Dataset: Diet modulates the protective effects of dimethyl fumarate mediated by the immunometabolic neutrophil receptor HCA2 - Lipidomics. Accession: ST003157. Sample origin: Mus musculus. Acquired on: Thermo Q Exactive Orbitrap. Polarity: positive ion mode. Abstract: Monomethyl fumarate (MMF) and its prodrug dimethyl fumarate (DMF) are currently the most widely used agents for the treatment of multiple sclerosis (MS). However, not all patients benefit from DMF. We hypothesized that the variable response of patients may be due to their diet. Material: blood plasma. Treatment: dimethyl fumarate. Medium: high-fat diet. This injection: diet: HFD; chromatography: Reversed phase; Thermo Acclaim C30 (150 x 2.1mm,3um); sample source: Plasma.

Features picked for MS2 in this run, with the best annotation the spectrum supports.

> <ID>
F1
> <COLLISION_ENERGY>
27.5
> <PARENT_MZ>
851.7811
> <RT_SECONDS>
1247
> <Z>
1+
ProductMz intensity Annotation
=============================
 578.5166       100 C36H68NO4+
 577.5114        99
  95.0859        72  C7H11+
 576.5089        66
  81.0702        62   C6H9+
 553.5132        52
 552.5065        45
 554.5147        41 C34H68NO4+
  71.0858        38  C5H11+
  91.9528        38
 109.1015        37  C8H13+
  83.0859        35  C6H11+
  67.0546        28   C5H7+
 123.1170        27  C9H15+
  96.0892        25
  85.1013        24  C6H13+
  97.1013        22  C7H13+
 551.5009        22 C35H67O4+
$$$$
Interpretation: Ion formula C52H103N2O6+; adduct and structure open. Another ion of the same compound would help confirm this.

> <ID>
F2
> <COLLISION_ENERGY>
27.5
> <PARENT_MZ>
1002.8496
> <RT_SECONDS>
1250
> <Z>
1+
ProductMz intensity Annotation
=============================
  95.0859       100  C7H11+
  81.0702        90   C6H9+
 121.1016        74  C9H13+
  93.0703        65   C7H9+
 339.2906        54 C21H39O3+
 105.0703        54   C8H9+
 109.1016        52  C8H13+
  91.0545        51   C7H7+
 119.0858        48  C9H11+
 131.0863        48 C10H11+
 107.0858        42  C8H11+
 133.1011        40 C10H13+
 117.0705        40   C9H9+
  79.0546        39   C6H7+
 145.1016        37 C11H13+
  91.9517        36
 203.1806        35 C15H23+
 681.5799        34 C45H77O4+
$$$$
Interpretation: Likely formula C65H108O6 ([M+NH4]+, ion C65H112NO6+). Likely class: Glycerolipids.

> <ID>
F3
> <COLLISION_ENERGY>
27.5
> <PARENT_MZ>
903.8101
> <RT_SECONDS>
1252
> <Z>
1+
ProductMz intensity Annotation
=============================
 605.5432       100
  81.0702        98   C6H9+
  95.0859        91  C7H11+
 604.5355        81 C38H70NO4+
 606.5468        79 C38H72NO4+
 603.5298        71 C34H71N2O6+
  67.0547        67   C5H7+
 109.1018        60  C8H13+
  83.0858        54  C6H11+
 602.5211        51 C38H68NO4+
 123.1171        40  C9H15+
  69.0702        40   C5H9+
 601.5146        37 C34H69N2O6+
  97.1017        33  C7H13+
 121.1015        30  C9H13+
  71.0859        29  C5H11+
  91.9533        28
 135.1173        28 C10H15+
$$$$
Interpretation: Ion formula C56H107N2O6+; adduct and structure open. Another ion of the same compound would help confirm this.
